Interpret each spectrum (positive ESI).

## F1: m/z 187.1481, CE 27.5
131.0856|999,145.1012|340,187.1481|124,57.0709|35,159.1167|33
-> Composition C14H19+; not identified further. (p = 1.00).

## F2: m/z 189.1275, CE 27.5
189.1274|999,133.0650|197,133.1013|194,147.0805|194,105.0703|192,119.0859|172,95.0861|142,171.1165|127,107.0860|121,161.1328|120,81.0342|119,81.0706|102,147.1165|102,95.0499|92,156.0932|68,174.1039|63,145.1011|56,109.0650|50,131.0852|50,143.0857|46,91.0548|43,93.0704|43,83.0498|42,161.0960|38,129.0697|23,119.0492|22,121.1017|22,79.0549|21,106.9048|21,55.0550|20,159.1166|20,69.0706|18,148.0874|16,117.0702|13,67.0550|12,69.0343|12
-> Composition C13H17O+; not identified further. (p = 1.00).

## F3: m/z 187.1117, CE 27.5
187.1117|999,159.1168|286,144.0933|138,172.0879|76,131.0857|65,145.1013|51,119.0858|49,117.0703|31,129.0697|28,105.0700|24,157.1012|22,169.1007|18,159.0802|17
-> Composition C13H15O+; not identified further. (p = 0.99).

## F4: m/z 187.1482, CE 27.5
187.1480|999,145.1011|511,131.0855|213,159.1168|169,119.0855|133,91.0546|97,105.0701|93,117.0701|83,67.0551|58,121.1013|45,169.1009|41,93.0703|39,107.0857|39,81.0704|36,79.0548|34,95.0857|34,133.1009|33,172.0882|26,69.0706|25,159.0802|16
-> Composition C14H19+; not identified further. (p = 1.00).

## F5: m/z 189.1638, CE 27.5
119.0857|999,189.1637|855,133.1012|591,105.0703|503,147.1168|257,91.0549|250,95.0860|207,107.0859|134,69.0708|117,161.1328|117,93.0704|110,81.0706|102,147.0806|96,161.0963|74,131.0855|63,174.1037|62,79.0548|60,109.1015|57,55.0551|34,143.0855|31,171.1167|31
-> Composition C14H21+; not identified further. (p = 1.00).

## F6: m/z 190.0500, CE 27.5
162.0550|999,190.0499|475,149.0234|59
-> C10H8NO3+; most likely C10H7NO3 as [M+H]+. No structure assigned. (p = 0.98).
Structure candidates for C10H7NO3 [M+H]+, most likely first: 0.43 Kynurenic acid, O=C(O)c1cc(=O)c2ccccc2[nH]1 | 0.06 (8-hydroxyquinolin-2-yl) formate, O=COc1ccc2cccc(O)c2n1 | 0.05 8-hydroxy-2-methylquinoline-5,6-dione, Cc1ccc2c(n1)C(O)=CC(=O)C2=O | 0.46 something else

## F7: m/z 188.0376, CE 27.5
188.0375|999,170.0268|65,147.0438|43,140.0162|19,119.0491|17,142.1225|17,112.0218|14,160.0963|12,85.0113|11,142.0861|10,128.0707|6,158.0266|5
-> C7H10NO3S+; most likely C7H9NO3S as [M+H]+. No structure assigned. (p = 0.92).

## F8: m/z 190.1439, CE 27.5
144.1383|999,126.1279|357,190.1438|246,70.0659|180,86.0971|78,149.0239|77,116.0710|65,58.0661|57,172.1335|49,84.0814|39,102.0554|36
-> C9H20NO3+; most likely C9H19NO3 as [M+H]+. No structure assigned. (p = 0.99).
Structure candidates for C9H19NO3 [M+H]+, most likely first: 0.19 2-(2-hydroxypropylamino)-3-methylpentanoic acid, CCC(C)C(NCC(C)O)C(=O)O | 0.13 2-(2-hydroxypropylamino)hexanoic acid, CCCCC(NCC(C)O)C(=O)O | 0.04 2-(2-hydroxypropylamino)-4-methylpentanoic acid, CC(C)CC(NCC(C)O)C(=O)O | 0.64 something else

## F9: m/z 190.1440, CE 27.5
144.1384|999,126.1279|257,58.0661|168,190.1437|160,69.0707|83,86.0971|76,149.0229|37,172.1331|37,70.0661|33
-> C9H20NO3+; most likely C9H19NO3 as [M+H]+. No structure assigned. (p = 0.99).
Structure candidates for C9H19NO3 [M+H]+, most likely first: 0.19 2-(2-hydroxypropylamino)-3-methylpentanoic acid, CCC(C)C(NCC(C)O)C(=O)O | 0.13 2-(2-hydroxypropylamino)hexanoic acid, CCCCC(NCC(C)O)C(=O)O | 0.04 2-(2-hydroxypropylamino)-4-methylpentanoic acid, CC(C)CC(NCC(C)O)C(=O)O | 0.64 something else

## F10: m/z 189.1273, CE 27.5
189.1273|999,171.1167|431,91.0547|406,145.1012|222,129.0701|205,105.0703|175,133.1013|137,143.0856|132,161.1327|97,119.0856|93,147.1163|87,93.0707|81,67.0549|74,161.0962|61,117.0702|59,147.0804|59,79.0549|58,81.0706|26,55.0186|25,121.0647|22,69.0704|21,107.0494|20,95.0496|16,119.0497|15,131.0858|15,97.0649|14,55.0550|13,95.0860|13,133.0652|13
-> Composition C13H17O+; not identified further. (p = 1.00).

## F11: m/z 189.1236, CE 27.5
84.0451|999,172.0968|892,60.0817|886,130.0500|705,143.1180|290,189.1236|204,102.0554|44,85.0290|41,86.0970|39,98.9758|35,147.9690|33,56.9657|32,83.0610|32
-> C8H17N2O3+; most likely C8H16N2O3 as [M+H]+. No structure assigned. (p = 0.93).
Structure candidates for C8H16N2O3 [M+H]+, most likely first: 0.21 CC(C)NC(=O)CCC(N)C(=O)O | 0.10 2-amino-5-oxo-5-(propylamino)pentanoic acid, CCCNC(=O)CCC(N)C(=O)O | 0.69 something else

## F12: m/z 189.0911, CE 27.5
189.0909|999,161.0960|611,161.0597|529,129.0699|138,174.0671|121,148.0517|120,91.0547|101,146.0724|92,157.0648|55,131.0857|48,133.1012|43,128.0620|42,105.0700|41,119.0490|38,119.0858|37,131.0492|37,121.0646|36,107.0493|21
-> Composition C12H13O2+; not identified further. (p = 1.00).

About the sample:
Study organism: Taxus wallichiana var. chinensis
Instrument: Q Exactive
Study: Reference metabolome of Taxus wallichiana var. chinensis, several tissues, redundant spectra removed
